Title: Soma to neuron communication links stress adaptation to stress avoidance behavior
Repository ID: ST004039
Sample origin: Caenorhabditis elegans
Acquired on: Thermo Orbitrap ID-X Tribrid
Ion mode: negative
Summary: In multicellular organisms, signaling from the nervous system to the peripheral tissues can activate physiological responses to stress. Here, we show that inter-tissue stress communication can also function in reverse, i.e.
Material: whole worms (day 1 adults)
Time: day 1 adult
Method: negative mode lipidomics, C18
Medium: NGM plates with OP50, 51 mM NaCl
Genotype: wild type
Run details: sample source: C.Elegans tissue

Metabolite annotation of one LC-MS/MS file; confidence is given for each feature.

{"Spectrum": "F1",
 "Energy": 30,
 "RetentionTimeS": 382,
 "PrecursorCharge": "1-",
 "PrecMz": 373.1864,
 "ions": {"57.0346": [18.4, "C3H5O-"],"59.0138": [100.0, "C2H3O2-"],"65.8846": 14.6,"87.0087": [32.1, "C3H3O3-"],"154.9762": 16.8,"160.1418": 16.3,"162.9168": 15.7,"358.3197": 15.2}}
-> Ion formula C18H29O8-; adduct and structure open. Confidence 0.98.

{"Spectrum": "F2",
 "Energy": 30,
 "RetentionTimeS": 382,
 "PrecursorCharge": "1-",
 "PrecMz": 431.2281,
 "ions": {"59.0137": [100.0, "C2H3O2-"],"63.0218": 18.5,"97.0662": [19.0, "C6H9O-"],"143.0726": 21.8}}
-> Ion formula C21H35O9-; adduct and structure open. Confidence 0.91.

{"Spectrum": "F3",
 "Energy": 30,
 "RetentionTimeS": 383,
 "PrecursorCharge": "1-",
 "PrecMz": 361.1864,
 "ions": {"57.0344": [32.8, "C3H5O-"],"59.0139": [100.0, "C2H3O2-"],"99.0449": [25.9, "C5H7O2-"],"113.0611": [25.9, "C6H9O2-"],"145.9962": 22.1}}
-> Ion formula C17H29O8-; adduct and structure open. Confidence 0.98.

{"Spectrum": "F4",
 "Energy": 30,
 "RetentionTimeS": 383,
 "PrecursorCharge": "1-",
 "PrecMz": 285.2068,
 "ions": {"59.0139": [78.1, "C2H3O2-"],"99.0455": [24.3, "C5H7O2-"],"109.0664": [29.7, "C7H9O-"],"121.0293": [33.6, "C7H5O2-"],"213.1566": 27.0,"232.1739": 31.2,"285.2076": [100.0, "C16H29O4- precursor"]}}
-> Ion formula C16H29O4-; adduct and structure open. Confidence 0.95.

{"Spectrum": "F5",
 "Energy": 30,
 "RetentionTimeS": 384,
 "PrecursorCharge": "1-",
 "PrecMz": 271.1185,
 "ions": {"57.0345": [15.3, "C3H5O-"],"59.0138": [36.1, "C2H3O2-"],"71.0138": [5.3, "C3H3O2-"],"73.0293": [14.8, "C3H5O2-"],"83.0503": [4.2, "C5H7O-"],"85.0296": [3.8, "C4H5O2-"],"87.0086": [40.6, "C3H3O3-"],"87.0453": [4.6, "C4H7O2-"],"97.0296": [4.3, "C5H5O2-"],"97.0658": [17.5, "C6H9O-"],"99.0451": [9.6, "C5H7O2-"],"101.0246": [4.9, "C4H5O3-"],"109.0660": [4.7, "C7H9O-"],"111.0449": [9.2, "C6H7O2-"],"113.0246": [5.1, "C5H5O3-"],"113.0607": [7.2, "C6H9O2-"],"123.0816": [3.9, "C8H11O-"],"125.0610": [4.7, "C7H9O2-"],"125.0971": [3.8, "C8H13O-"],"127.0403": [5.2, "C6H7O3-"],"129.0560": [6.0, "C6H9O3-"],"139.0764": [7.5, "C8H11O2-"],"143.0716": [4.9, "C7H11O3-"],"151.0759": [6.1, "C9H11O2-"],"155.0716": [7.0, "C8H11O3-"],"173.0453": [9.4, "C7H9O5-"],"183.1024": [27.0, "C10H15O3-"],"209.1183": [5.9, "C12H17O3-"],"211.1345": 5.1,"213.1499": 21.6,"225.1863": 13.0,"227.1288": [21.7, "C12H19O4-"],"253.1110": 10.6,"253.1452": 6.6,"253.1765": 10.0,"271.1195": [100.0, "C13H19O6- precursor"]}}
-> Ion formula C13H19O6-; adduct and structure open. Confidence 0.97.

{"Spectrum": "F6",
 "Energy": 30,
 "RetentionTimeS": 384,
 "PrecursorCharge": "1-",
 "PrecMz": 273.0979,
 "ions": {"57.0346": [23.3, "C3H5O-"],"59.0137": [98.5, "C2H3O2-"],"73.0296": [19.8, "C3H5O2-"],"78.9384": 20.4,"83.0509": [21.7, "C5H7O-"],"87.0087": [67.7, "C3H3O3-"],"113.0612": [23.6, "C6H9O2-"],"169.0890": 24.7,"196.9570": 20.1,"197.8217": 21.5,"213.0763": [100.0, "C10H13O5-"],"273.0995": [62.9, "C12H17O7- precursor"]}}
-> Ion formula C12H17O7-; adduct and structure open. Confidence 0.99.

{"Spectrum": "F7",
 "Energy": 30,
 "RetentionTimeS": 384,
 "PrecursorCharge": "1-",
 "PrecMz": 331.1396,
 "ions": {"59.0138": [100.0, "C2H3O2-"],"64.9794": 7.7,"87.0090": [13.9, "C3H3O3-"],"95.0502": [8.9, "C6H7O-"],"97.0664": [7.0, "C6H9O-"],"143.0719": [7.5, "C7H11O3-"],"271.1193": [18.2, "C13H19O6-"]}}
-> Ion formula C15H23O8-; adduct and structure open. Confidence 0.99.

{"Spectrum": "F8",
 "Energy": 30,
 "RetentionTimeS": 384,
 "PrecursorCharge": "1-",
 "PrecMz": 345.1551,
 "ions": {"57.0346": [18.5, "C3H5O-"],"59.0139": [100.0, "C2H3O2-"],"87.0089": [20.5, "C3H3O3-"],"113.0602": [21.5, "C6H9O2-"],"161.8755": 15.7,"345.1570": [37.7, "C16H25O8- precursor"]}}
-> Ion formula C16H25O8-; adduct and structure open. Confidence 0.97.
